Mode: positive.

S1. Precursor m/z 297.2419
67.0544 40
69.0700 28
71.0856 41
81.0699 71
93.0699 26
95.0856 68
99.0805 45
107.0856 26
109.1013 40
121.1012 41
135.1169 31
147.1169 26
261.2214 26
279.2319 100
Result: Assigned ions: 279.2319 C18H31O2+, 99.0805 C6H11O+, 95.0856 C7H11+, 81.0699 C6H9+. The ion is C18H33O3+. Eluted at 7.3 min.

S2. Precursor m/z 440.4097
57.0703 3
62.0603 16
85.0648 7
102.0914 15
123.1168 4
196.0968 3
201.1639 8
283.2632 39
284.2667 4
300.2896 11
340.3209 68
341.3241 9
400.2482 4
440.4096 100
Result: Peaks explained: 340.3209 C21H42NO2+, 283.2632 C18H35O2+, 62.0603 C2H8NO+. C27H54NO3+; most likely C27H53NO3 as [M+H]+. No structure assigned. Eluted at 7.3 min.
Structure candidates for C27H53NO3 [M+H]+, most likely first: CCCCCCCCCCCCCCCC(=O)OCCN1C(C)(C)CC(O)CC1(C)C (in silico), p=0.20; other, p=0.80

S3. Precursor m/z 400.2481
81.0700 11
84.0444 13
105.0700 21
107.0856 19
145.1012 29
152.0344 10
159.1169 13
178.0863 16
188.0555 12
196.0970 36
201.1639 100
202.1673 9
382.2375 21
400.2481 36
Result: Losses: H2O (water) to 382.2375. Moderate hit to Altersetin, CC=CC=CC1C=CC2CC(C)CCC2C1(C)C(O)=C1C(=O)C(C(C)O)N=C1O; C24H33NO4 as [M+H]+. The formula is firmer than the structure. The isomer CC=CC=CC1C=CC2CC(C)CCC2C1(C)C(=O)c1c(O)[nH]c(C(C)O)c1O fits about as well. Eluted at 7.3 min.

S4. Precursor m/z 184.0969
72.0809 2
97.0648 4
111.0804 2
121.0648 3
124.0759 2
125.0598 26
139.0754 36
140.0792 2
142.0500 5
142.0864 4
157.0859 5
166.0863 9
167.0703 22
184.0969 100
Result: Fragments: 167.0703 C9H11O3+, 166.0863 C9H12NO2+, 139.0754 C8H11O2+, 125.0598 C7H9O2+. C9H14NO3+; most likely C9H13NO3 as [M+H]+. No structure assigned. Eluted at 7.3 min.
Structure candidates for C9H13NO3 [M+H]+, most likely first: 3-Aipta, CC(=O)C1=C(O)C(C(C)C)NC1=O, p=0.15; other, p=0.85

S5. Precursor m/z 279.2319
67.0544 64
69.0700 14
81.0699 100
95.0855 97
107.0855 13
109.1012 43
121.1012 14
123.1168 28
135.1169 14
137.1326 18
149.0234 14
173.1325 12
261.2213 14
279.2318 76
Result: Peaks explained: 95.0855 C7H11+, 81.0699 C6H9+, 67.0544 C5H7+. The ion is C18H31O2+. Eluted at 7.4 min.

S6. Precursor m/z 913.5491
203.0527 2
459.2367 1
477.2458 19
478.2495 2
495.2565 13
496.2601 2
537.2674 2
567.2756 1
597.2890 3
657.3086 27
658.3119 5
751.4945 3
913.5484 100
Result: Unassigned. Eluted at 7.4 min.

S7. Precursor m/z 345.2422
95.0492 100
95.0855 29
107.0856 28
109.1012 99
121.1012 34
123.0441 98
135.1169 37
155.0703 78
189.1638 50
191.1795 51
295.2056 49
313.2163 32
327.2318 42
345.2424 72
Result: Main product ions: 155.0703 C8H11O3+, 123.0441 C7H7O2+, 109.1012 C8H13+, 95.0492 C6H7O+. The ion is C22H33O3+. Eluted at 7.4 min.

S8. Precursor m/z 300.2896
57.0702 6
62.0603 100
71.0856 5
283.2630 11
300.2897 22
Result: Neutral losses: H3N (ammonia) to 283.2630. Level 2: Palmitoylethanolamide | C18H37NO2 | [M+H]+ | C(CCCCCCCCCCCCCC)C(=O)NCCO Shorthand NAE 16:0. Chain isomers are possible. Eluted at 7.4 min.

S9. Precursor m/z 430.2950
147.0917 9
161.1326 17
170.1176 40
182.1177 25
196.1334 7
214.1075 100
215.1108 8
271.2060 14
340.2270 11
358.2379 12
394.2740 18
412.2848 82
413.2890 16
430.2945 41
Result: Main product ions: 412.2848 C26H38NO3+, 214.1075 C10H16NO4+. C26H39NO4, [M+H]+, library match (level 2). SMILES CCC(C)c1c(O)c(C(=O)C2C3C(C)CC(C)CC3C=CC2C2(C)OC2C)c(O)n1C A positional isomer or stereoisomer could give the same spectrum. Eluted at 7.4 min.

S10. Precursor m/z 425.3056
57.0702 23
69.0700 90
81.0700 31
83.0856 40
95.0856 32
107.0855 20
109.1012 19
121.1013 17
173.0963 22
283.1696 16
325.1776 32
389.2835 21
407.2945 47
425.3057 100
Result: Main product ions: 407.2945 C28H39O2+, 95.0856 C7H11+, 83.0856 C6H11+, 69.0700 C5H9+. The ion is C28H41O3+. Eluted at 7.4 min.

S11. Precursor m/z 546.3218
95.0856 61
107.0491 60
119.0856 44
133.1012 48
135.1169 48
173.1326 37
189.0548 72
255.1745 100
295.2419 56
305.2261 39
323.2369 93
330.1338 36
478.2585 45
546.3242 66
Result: Ion formula probably C34H44NO5+. Eluted at 7.4 min.

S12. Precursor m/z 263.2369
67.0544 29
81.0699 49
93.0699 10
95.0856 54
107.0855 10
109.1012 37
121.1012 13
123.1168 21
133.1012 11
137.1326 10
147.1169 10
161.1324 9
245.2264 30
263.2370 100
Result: Assigned ions: 95.0856 C7H11+, 81.0699 C6H9+. The ion is C18H31O+. Likely class: Fatty Acyls. Eluted at 7.4 min.

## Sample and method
Species: Alternaria
Acquired on: Q Exactive
Sample metadata: extract: ethyl acetate; method: C18 reverse phase, positive ESI, Q Exactive; time: 3 weeks; material: fungal culture extract
Title: Chemical and Genetic Fungal Diversity
